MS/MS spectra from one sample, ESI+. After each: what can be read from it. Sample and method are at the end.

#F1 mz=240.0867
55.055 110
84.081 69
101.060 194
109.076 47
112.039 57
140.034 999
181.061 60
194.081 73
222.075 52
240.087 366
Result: Likely formula C11H13NO5 ([M+H]+, ion C11H14NO5+). Likely class: Pyridines and derivatives. Observed at 22 s.
Peak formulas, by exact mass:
m/z 240.087 C11H14NO5+ (precursor)
m/z 194.081 C10H12NO3+ loss of CH2O2
m/z 140.034 C6H6NO3+ loss of C5H8O2
m/z 112.039 C5H6NO2+ loss of C6H8O3
m/z 101.060 C5H9O2+ loss of C6H5NO3
m/z 84.081 C5H10N+ loss of C6H4O5
m/z 55.055 C4H7+ loss of C7H7NO5

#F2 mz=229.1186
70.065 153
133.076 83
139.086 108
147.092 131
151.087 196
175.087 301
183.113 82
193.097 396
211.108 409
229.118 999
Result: Likely formula C10H16N2O4 ([M+H]+, ion C10H17N2O4+). Likely class: Diazines. Observed at 23 s.
Peak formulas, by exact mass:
m/z 229.118 C10H17N2O4+ (precursor)
m/z 211.108 C10H15N2O3+ loss of H2O
m/z 193.097 C10H13N2O2+ loss of 2 H2O
m/z 183.113 C9H15N2O2+ loss of CH2O2
m/z 175.087 C10H11N2O+ loss of 3 H2O
m/z 151.087 C8H11N2O+ loss of C2H6O3
m/z 147.092 C9H11N2+ loss of CH6O4
m/z 139.086 C7H11N2O+ loss of C3H6O3
m/z 133.076 C8H9N2+ loss of C2H8O4
m/z 70.065 C4H8N+ loss of C6H9NO4

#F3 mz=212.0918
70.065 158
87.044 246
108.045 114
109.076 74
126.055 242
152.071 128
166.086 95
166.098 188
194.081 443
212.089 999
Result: No confident match or formula. Observed at 23 s.

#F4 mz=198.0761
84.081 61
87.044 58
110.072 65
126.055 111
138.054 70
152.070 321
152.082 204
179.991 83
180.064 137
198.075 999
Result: Ion formula C9H12NO4+; adduct and structure open. Observed at 23 s.
Peak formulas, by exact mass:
m/z 198.075 C9H12NO4+ (precursor)
m/z 152.070 C8H10NO2+ loss of CH2O2
m/z 138.054 C7H8NO2+ loss of C2H4O2
m/z 126.055 C6H8NO2+ loss of C3H4O2
m/z 87.044 C4H7O2+ loss of C5H5NO2
m/z 84.081 C5H10N+ loss of C4H2O4

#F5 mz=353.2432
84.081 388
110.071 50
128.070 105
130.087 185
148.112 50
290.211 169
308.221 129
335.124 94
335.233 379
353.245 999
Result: Ion formula C19H33N2O4+; adduct and structure open. Likely class: Carboxylic acids and derivatives. Observed at 24 s.
Ranked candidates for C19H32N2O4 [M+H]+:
CC(C)CC(=NCCCCC(N)C(=O)O)C1=C(O)CC(C)(C)CC1=O 35%
none of these 65%
Peak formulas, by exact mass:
m/z 353.245 C19H33N2O4+ (precursor)
m/z 335.233 C19H31N2O3+ loss of H2O
m/z 308.221 C18H30NO3+ loss of CH3NO
m/z 290.211 C18H28NO2+ loss of CH5NO2
m/z 148.112 C10H14N+
m/z 130.087 C6H12NO2+
m/z 128.070 C6H10NO2+
m/z 84.081 C5H10N+

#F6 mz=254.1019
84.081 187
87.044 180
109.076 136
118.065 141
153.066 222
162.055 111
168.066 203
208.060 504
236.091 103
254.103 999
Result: Ion formula C12H16NO5+; adduct and structure open. Observed at 24 s.
Peak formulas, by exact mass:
m/z 254.103 C12H16NO5+ (precursor)
m/z 236.091 C12H14NO4+ loss of H2O
m/z 208.060 C10H10NO4+ loss of C2H6O
m/z 168.066 C8H10NO3+ loss of C4H6O2
m/z 162.055 C9H8NO2+ loss of C3H8O3
m/z 118.065 C8H8N+ loss of C4H8O5
m/z 87.044 C4H7O2+ loss of C8H9NO3
m/z 84.081 C5H10N+ loss of C7H6O5

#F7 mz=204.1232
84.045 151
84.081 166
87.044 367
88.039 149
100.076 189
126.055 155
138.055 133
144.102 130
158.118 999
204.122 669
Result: Ion formula C9H18NO4+; adduct and structure open. Likely class: Carboxylic acids and derivatives. Observed at 24 s.
Peak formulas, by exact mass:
m/z 204.122 C9H18NO4+ (precursor)
m/z 158.118 C8H16NO2+ loss of CH2O2
m/z 144.102 C7H14NO2+ loss of C2H4O2
m/z 138.055 C7H8NO2+ loss of C2H10O2
m/z 126.055 C6H8NO2+ loss of C3H10O2
m/z 100.076 C5H10NO+ loss of C4H8O3
m/z 88.039 C3H6NO2+ loss of C6H12O2
m/z 87.044 C4H7O2+ loss of C5H11NO2
m/z 84.081 C5H10N+ loss of C4H8O4
m/z 84.045 C4H6NO+ loss of C5H12O3

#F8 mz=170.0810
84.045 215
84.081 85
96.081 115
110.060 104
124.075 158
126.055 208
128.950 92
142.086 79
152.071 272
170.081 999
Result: Ion formula C8H12NO3+; adduct and structure open. Observed at 24 s.
Peak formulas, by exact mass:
m/z 170.081 C8H12NO3+ (precursor)
m/z 152.071 C8H10NO2+ loss of H2O
m/z 142.086 C7H12NO2+ loss of CO
m/z 126.055 C6H8NO2+ loss of C2H4O
m/z 124.075 C7H10NO+ loss of CH2O2
m/z 110.060 C6H8NO+ loss of C2H4O2
m/z 96.081 C6H10N+ loss of C2H2O3
m/z 84.081 C5H10N+ loss of C3H2O3
m/z 84.045 C4H6NO+ loss of C4H6O2

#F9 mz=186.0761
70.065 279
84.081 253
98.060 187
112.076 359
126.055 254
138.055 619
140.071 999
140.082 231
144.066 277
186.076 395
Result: Ion formula C8H12NO4+; adduct and structure open. Observed at 25 s.
Ranked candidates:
N-acetylglucosamine, CC(=O)NC1C(O)OC(CO)C(O)C1O as [M+H-2H2O]+ 28%
CC(=O)NC1=CC(O)C(CO)OC1O as [M+H-H2O]+ 7%
CC(=O)NC1C2OCC(O2)C(O)C1O as [M+H-H2O]+ 6%
N-Acetyl-D-Mannosamine, CC(=O)NC(C=O)C(O)C(O)C(O)CO as [M+H-2H2O]+ 5%
CC(=O)NC1C(O)OC2COC1C2O as [M+H-H2O]+ 3%
none of these 51%
Peak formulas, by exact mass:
m/z 186.076 C8H12NO4+ (precursor)
m/z 144.066 C6H10NO3+ loss of C2H2O
m/z 140.071 C7H10NO2+ loss of CH2O2
m/z 138.055 C7H8NO2+ loss of CH4O2
m/z 126.055 C6H8NO2+ loss of C2H4O2
m/z 112.076 C6H10NO+ loss of C2H2O3
m/z 98.060 C5H8NO+ loss of C3H4O3
m/z 84.081 C5H10N+ loss of C3H2O4
m/z 70.065 C4H8N+ loss of C4H4O4

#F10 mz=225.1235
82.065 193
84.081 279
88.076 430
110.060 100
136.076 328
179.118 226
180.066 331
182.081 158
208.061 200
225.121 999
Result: Not annotated. Observed at 26 s.

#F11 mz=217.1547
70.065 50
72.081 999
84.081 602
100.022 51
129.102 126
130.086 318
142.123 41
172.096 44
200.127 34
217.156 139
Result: Likely formula C10H20N2O3 ([M+H]+, ion C10H21N2O3+). Likely class: Carboxylic acids and derivatives. Observed at 26 s.
Peak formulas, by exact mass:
m/z 217.156 C10H21N2O3+ (precursor)
m/z 172.096 C8H14NO3+ loss of C2H7N
m/z 142.123 C8H16NO+ loss of C2H5NO2
m/z 130.086 C6H12NO2+ loss of C4H9NO
m/z 129.102 C6H13N2O+ loss of C4H8O2
m/z 84.081 C5H10N+ loss of C5H11NO3
m/z 72.081 C4H10N+ loss of C6H11NO3
m/z 70.065 C4H8N+ loss of C6H13NO3

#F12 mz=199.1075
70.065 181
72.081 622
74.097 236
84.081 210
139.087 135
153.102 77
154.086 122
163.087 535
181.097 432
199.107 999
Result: Ion formula C9H15N2O3+; adduct and structure open. Observed at 27 s.
Peak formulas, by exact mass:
m/z 199.107 C9H15N2O3+ (precursor)
m/z 181.097 C9H13N2O2+ loss of H2O
m/z 163.087 C9H11N2O+ loss of 2 H2O
m/z 154.086 C8H12NO2+ loss of CH3NO
m/z 153.102 C8H13N2O+ loss of CH2O2
m/z 139.087 C7H11N2O+ loss of C2H4O2
m/z 84.081 C5H10N+ loss of C4H5NO3
m/z 74.097 C4H12N+ loss of C5H3NO3
m/z 72.081 C4H10N+ loss of C5H5NO3
m/z 70.065 C4H8N+ loss of C5H7NO3

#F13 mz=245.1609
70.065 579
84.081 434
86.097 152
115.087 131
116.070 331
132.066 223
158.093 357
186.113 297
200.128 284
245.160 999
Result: Likely formula C10H20N4O3 ([M+H]+, ion C10H21N4O3+). Likely class: Carboxylic acids and derivatives. Observed at 27 s.
Peak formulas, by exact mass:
m/z 245.160 C10H21N4O3+ (precursor)
m/z 186.113 C9H16NO3+ loss of CH5N3
m/z 158.093 C6H12N3O2+ loss of C4H9NO
m/z 132.066 C5H10NO3+ loss of C5H11N3
m/z 116.070 C5H10NO2+ loss of C5H11N3O
m/z 115.087 C5H11N2O+ loss of C5H10N2O2
m/z 86.097 C5H12N+ loss of C5H9N3O3
m/z 84.081 C5H10N+ loss of C5H11N3O3
m/z 70.065 C4H8N+ loss of C6H13N3O3

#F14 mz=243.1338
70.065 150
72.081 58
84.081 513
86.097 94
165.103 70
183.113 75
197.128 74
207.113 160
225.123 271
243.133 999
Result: Ion formula C11H19N2O4+; adduct and structure open. Likely class: Carboxylic acids and derivatives. Observed at 27 s.
Peak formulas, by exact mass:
m/z 243.133 C11H19N2O4+ (precursor)
m/z 225.123 C11H17N2O3+ loss of H2O
m/z 207.113 C11H15N2O2+ loss of 2 H2O
m/z 197.128 C10H17N2O2+ loss of CH2O2
m/z 183.113 C9H15N2O2+ loss of C2H4O2
m/z 165.103 C9H13N2O+ loss of C2H6O3
m/z 86.097 C5H12N+ loss of C6H7NO4
m/z 84.081 C5H10N+ loss of C6H9NO4
m/z 72.081 C4H10N+ loss of C7H9NO4
m/z 70.065 C4H8N+ loss of C7H11NO4

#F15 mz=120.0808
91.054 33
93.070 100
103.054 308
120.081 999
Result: Ion formula C8H10N+; adduct and structure open. Observed at 28 s.
Peak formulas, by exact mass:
m/z 120.081 C8H10N+ (precursor)
m/z 103.054 C8H7+ loss of NH3
m/z 93.070 C7H9+ loss of HCN
m/z 91.054 C7H7+ loss of CH3N

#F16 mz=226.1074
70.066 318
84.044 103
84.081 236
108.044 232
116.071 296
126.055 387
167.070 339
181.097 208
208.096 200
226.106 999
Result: Likely formula C11H15NO4 ([M+H]+, ion C11H16NO4+). Observed at 30 s.
Peak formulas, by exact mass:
m/z 226.106 C11H16NO4+ (precursor)
m/z 208.096 C11H14NO3+ loss of H2O
m/z 167.070 C9H11O3+ loss of C2H5NO
m/z 126.055 C6H8NO2+ loss of C5H8O2
m/z 116.071 C5H10NO2+ loss of C6H6O2
m/z 108.044 C6H6NO+ loss of C5H10O3
m/z 84.081 C5H10N+ loss of C6H6O4
m/z 84.044 C4H6NO+ loss of C7H10O3
m/z 70.066 C4H8N+ loss of C7H8O4

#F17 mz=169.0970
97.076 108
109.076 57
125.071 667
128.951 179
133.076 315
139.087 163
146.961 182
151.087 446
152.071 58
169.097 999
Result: Ion formula C8H13N2O2+; adduct and structure open. Observed at 30 s.
Peak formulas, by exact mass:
m/z 169.097 C8H13N2O2+ (precursor)
m/z 152.071 C8H10NO2+ loss of NH3
m/z 151.087 C8H11N2O+ loss of H2O
m/z 139.087 C7H11N2O+ loss of CH2O
m/z 133.076 C8H9N2+ loss of 2 H2O
m/z 125.071 C6H9N2O+ loss of C2H4O
m/z 109.076 C6H9N2+ loss of C2H4O2
m/z 97.076 C5H9N2+ loss of C3H4O2

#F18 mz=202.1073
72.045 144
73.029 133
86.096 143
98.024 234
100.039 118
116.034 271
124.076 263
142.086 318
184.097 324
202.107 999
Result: Putatively pantothenic acid (C9H17NO5, [M+H-H2O]+): OC(=O)CCNC(=O)C(O)C(C)(C)CO. Belongs to Organic oxygen compounds > Organooxygen compounds. Observed at 32 s.
Peak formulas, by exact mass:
m/z 202.107 C9H16NO4+ (precursor)
m/z 184.097 C9H14NO3+ loss of H2O
m/z 142.086 C7H12NO2+ loss of C2H4O2
m/z 124.076 C7H10NO+ loss of C2H6O3
m/z 116.034 C4H6NO3+ loss of C5H10O
m/z 100.039 C4H6NO2+ loss of C5H10O2
m/z 98.024 C4H4NO2+ loss of C5H12O2
m/z 86.096 C5H12N+ loss of C4H4O4
m/z 73.029 C3H5O2+ loss of C6H11NO2
m/z 72.045 C3H6NO+ loss of C6H10O3

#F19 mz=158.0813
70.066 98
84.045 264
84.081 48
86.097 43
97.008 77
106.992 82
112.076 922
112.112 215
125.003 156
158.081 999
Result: Ion formula C7H12NO3+; adduct and structure open. Likely class: Carboxylic acids and derivatives. Observed at 32 s.
Ranked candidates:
2-(ethylamino)pentanedioic acid, CCNC(CCC(=O)O)C(=O)O as [M+H-H2O]+ 10%
1-ethyl-5-oxopyrrolidine-2-carboxylic acid, CCN1C(=O)CCC1C(=O)O as [M+H]+ 6%
none of these 84%
Peak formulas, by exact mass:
m/z 158.081 C7H12NO3+ (precursor)
m/z 112.076 C6H10NO+ loss of CH2O2
m/z 86.097 C5H12N+ loss of C2O3
m/z 84.081 C5H10N+ loss of C2H2O3
m/z 84.045 C4H6NO+ loss of C3H6O2
m/z 70.066 C4H8N+ loss of C3H4O3

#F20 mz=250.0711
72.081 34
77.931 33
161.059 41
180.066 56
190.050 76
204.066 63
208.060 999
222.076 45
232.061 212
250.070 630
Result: Likely formula C12H11NO5 ([M+H]+, ion C12H12NO5+). Observed at 33 s.
Peak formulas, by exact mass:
m/z 250.070 C12H12NO5+ (precursor)
m/z 232.061 C12H10NO4+ loss of H2O
m/z 222.076 C11H12NO4+ loss of CO
m/z 208.060 C10H10NO4+ loss of C2H2O
m/z 204.066 C11H10NO3+ loss of CH2O2
m/z 190.050 C10H8NO3+ loss of C2H4O2
m/z 180.066 C9H10NO3+ loss of C3H2O2

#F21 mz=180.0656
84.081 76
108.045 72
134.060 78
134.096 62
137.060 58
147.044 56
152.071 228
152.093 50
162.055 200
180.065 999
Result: Ion formula C9H10NO3+; adduct and structure open. Observed at 33 s.
Peak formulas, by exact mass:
m/z 180.065 C9H10NO3+ (precursor)
m/z 162.055 C9H8NO2+ loss of H2O
m/z 152.071 C8H10NO2+ loss of CO
m/z 137.060 C8H9O2+ loss of HNCO
m/z 134.060 C8H8NO+ loss of CH2O2
m/z 108.045 C6H6NO+ loss of C3H4O2

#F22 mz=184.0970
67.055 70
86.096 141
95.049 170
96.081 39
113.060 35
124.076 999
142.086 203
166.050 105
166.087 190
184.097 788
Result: Ion formula C9H14NO3+; adduct and structure open. Observed at 33 s.
Peak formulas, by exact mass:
m/z 184.097 C9H14NO3+ (precursor)
m/z 166.087 C9H12NO2+ loss of H2O
m/z 142.086 C7H12NO2+ loss of C2H2O
m/z 124.076 C7H10NO+ loss of C2H4O2
m/z 95.049 C6H7O+ loss of C3H7NO2
m/z 86.096 C5H12N+ loss of C4H2O3
m/z 67.055 C5H7+ loss of C4H7NO3

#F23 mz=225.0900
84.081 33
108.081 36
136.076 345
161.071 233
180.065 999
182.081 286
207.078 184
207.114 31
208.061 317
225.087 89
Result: Unknown. Observed at 33 s.

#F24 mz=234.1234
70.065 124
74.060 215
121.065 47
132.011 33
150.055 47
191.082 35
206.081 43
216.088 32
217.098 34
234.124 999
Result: Likely formula C12H15N3O2 ([M+H]+, ion C12H16N3O2+). Observed at 34 s.
Peak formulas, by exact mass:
m/z 234.124 C12H16N3O2+ (precursor)
m/z 217.098 C12H13N2O2+ loss of NH3
m/z 191.082 C10H11N2O2+ loss of C2H5N
m/z 150.055 C8H8NO2+ loss of C4H8N2
m/z 121.065 C8H9O+ loss of C4H7N3O
m/z 74.060 C3H8NO+ loss of C9H8N2O
m/z 70.065 C4H8N+ loss of C8H8N2O2

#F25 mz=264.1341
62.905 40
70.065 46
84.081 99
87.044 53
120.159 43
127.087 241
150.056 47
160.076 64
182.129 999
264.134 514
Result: Best ion formula, uncertain: C13H18N3O3+. This ion alone may not settle the call. Observed at 36 s.
Peak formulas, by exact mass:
m/z 264.134 C13H18N3O3+ (precursor)
m/z 182.129 C9H16N3O+ loss of C4H2O2
m/z 160.076 C10H10NO+ loss of C3H8N2O2
m/z 150.056 C8H8NO2+ loss of C5H10N2O
m/z 127.087 C6H11N2O+ loss of C7H7NO2
m/z 87.044 C4H7O2+ loss of C9H11N3O
m/z 84.081 C5H10N+ loss of C8H8N2O3
m/z 70.065 C4H8N+ loss of C9H10N2O3

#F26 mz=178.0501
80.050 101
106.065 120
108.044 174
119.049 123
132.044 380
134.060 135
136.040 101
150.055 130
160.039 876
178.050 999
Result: Ion formula C9H8NO3+; adduct and structure open. Observed at 37 s.
Peak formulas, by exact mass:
m/z 178.050 C9H8NO3+ (precursor)
m/z 160.039 C9H6NO2+ loss of H2O
m/z 150.055 C8H8NO2+ loss of CO
m/z 136.040 C7H6NO2+ loss of C2H2O
m/z 134.060 C8H8NO+ loss of CO2
m/z 132.044 C8H6NO+ loss of CH2O2
m/z 119.049 C8H7O+ loss of CHNO2
m/z 108.044 C6H6NO+ loss of C3H2O2
m/z 106.065 C7H8N+ loss of C2O3
m/z 80.050 C5H6N+ loss of C4H2O3

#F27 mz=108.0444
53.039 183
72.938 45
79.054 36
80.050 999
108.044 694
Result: Ion formula C6H6NO+; adduct and structure open. Observed at 37 s.
Peak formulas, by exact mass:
m/z 108.044 C6H6NO+ (precursor)
m/z 80.050 C5H6N+ loss of CO
m/z 53.039 C4H5+ loss of C2HNO

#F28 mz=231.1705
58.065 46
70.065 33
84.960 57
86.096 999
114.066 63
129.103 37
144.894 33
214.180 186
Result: Likely formula C11H22N2O3 ([M+H]+, ion C11H23N2O3+). Likely class: Carboxylic acids and derivatives. Observed at 39 s.
Peak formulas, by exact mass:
m/z 86.096 C5H12N+ loss of C6H11NO3
m/z 58.065 C3H8N+ loss of C8H15NO3

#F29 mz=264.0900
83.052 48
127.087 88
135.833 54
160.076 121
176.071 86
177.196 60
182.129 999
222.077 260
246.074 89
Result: No confident match or formula. Observed at 40 s.

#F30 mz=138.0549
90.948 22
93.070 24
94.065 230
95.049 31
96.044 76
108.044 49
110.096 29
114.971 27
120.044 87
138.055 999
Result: Ion formula C7H8NO2+; adduct and structure open. Observed at 40 s.
Peak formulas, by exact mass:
m/z 138.055 C7H8NO2+ (precursor)
m/z 120.044 C7H6NO+ loss of H2O
m/z 108.044 C6H6NO+ loss of CH2O
m/z 96.044 C5H6NO+ loss of C2H2O
m/z 95.049 C6H7O+ loss of HNCO
m/z 94.065 C6H8N+ loss of CO2

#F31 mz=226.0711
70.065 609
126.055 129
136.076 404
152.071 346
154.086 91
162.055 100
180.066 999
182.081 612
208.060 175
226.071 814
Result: Likely formula C10H11NO5 ([M+H]+, ion C10H12NO5+). Observed at 42 s.
Peak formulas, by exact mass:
m/z 226.071 C10H12NO5+ (precursor)
m/z 208.060 C10H10NO4+ loss of H2O
m/z 182.081 C9H12NO3+ loss of CO2
m/z 180.066 C9H10NO3+ loss of CH2O2
m/z 162.055 C9H8NO2+ loss of CH2O2 + H2O
m/z 154.086 C8H12NO2+ loss of C2O3
m/z 152.071 C8H10NO2+ loss of C2H2O3
m/z 136.076 C8H10NO+ loss of C2H2O4
m/z 126.055 C6H8NO2+ loss of C4H4O3
m/z 70.065 C4H8N+ loss of C6H4O5

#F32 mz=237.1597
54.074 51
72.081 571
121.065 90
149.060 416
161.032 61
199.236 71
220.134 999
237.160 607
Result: Likely formula C13H20N2O2 ([M+H]+, ion C13H21N2O2+). Likely class: Benzene and substituted derivatives. Observed at 46 s.
Ranked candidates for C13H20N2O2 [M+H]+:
N-(4-aminobutyl)-3-(2-hydroxyphenyl)propanamide, NCCCCNC(=O)CCc1ccccc1O 10%
N-(4-aminobutyl)-3-(4-hydroxyphenyl)propanimidic acid, NCCCCNC(=O)CCc1ccc(O)cc1 8%
NCCCCNC(=O)CCc1cccc(O)c1 (in silico) 3%
none of these 79%
Peak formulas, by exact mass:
m/z 237.160 C13H21N2O2+ (precursor)
m/z 220.134 C13H18NO2+ loss of NH3
m/z 149.060 C9H9O2+ loss of C4H12N2
m/z 121.065 C8H9O+ loss of C5H12N2O
m/z 72.081 C4H10N+ loss of C9H11NO2

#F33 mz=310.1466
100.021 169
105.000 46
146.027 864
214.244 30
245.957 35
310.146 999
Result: Likely formula C16H23NO3S ([M+H]+, ion C16H24NO3S+). Likely class: Carboxylic acids and derivatives. Observed at 116 s.
Ranked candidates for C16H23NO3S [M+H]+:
CCC(C)(C)c1ccc(OCC2NC(C(=O)O)CS2)cc1 16%
Cc1ccc(C(C)(C)C)c(OCC2NC(C(=O)O)CS2)c1 4%
none of these 80%
Peak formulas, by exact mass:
m/z 310.146 C16H24NO3S+ (precursor)
m/z 146.027 C5H8NO2S+ loss of C11H16O
m/z 105.000 C3H5O2S+
m/z 100.021 C4H6NS+

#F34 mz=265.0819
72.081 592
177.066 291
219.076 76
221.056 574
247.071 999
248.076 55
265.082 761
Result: Best ion formula, uncertain: C12H13N2O5+. Observed at 120 s.
Peak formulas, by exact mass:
m/z 265.082 C12H13N2O5+ (precursor)
m/z 247.071 C12H11N2O4+ loss of H2O
m/z 221.056 C10H9N2O4+ loss of C2H4O
m/z 219.076 C11H11N2O3+ loss of CH2O2
m/z 177.066 C9H9N2O2+ loss of C3H4O3

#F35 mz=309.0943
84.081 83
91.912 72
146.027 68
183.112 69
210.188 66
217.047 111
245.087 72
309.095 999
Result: Unknown. Observed at 129 s.

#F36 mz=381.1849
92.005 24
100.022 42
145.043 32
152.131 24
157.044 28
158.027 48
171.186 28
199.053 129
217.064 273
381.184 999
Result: Not annotated. Observed at 138 s.

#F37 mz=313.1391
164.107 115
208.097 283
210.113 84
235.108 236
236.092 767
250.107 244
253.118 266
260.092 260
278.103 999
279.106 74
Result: Ion formula C14H21N2O6+; adduct and structure open. Likely class: Carboxylic acids and derivatives. Observed at 141 s.
Peak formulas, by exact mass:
m/z 278.103 C14H16NO5+ loss of H2O + NH3
m/z 260.092 C14H14NO4+ loss of 2 H2O + NH3
m/z 253.118 C12H17N2O4+ loss of C2H4O2
m/z 250.107 C13H16NO4+ loss of CH5NO2
m/z 236.092 C12H14NO4+ loss of C2H7NO2
m/z 235.108 C12H15N2O3+ loss of C2H6O3
m/z 210.113 C11H16NO3+ loss of C3H5NO3
m/z 208.097 C11H14NO3+ loss of C3H7NO3
m/z 164.107 C10H14NO+ loss of C4H7NO5

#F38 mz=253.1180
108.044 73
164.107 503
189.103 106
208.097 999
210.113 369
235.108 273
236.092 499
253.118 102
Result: Ion formula C12H17N2O4+; adduct and structure open. Observed at 141 s.
Peak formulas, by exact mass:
m/z 253.118 C12H17N2O4+ (precursor)
m/z 236.092 C12H14NO4+ loss of NH3
m/z 235.108 C12H15N2O3+ loss of H2O
m/z 210.113 C11H16NO3+ loss of HNCO
m/z 208.097 C11H14NO3+ loss of CH3NO
m/z 189.103 C11H13N2O+ loss of CH2O2 + H2O
m/z 164.107 C10H14NO+ loss of C2H3NO3
m/z 108.044 C6H6NO+ loss of C6H11NO3

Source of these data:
Sample origin: Mus musculus
Acquired on: Q Exactive
Preparation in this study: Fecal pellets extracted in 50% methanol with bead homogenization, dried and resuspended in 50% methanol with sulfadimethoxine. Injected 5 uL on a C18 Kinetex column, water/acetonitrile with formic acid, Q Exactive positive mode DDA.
Sample: treatment: vehicle (borate-buffered saline); social defeat: SD; strain: C57BL/6N; setting: chronic disruption of rhythms; method: C18 reverse phase, positive mode, Q Exactive; material: feces; latitude and longitude as deposited: 40.10 N, 107.25 W; time: day 48
Study: ONR Primary - Stool
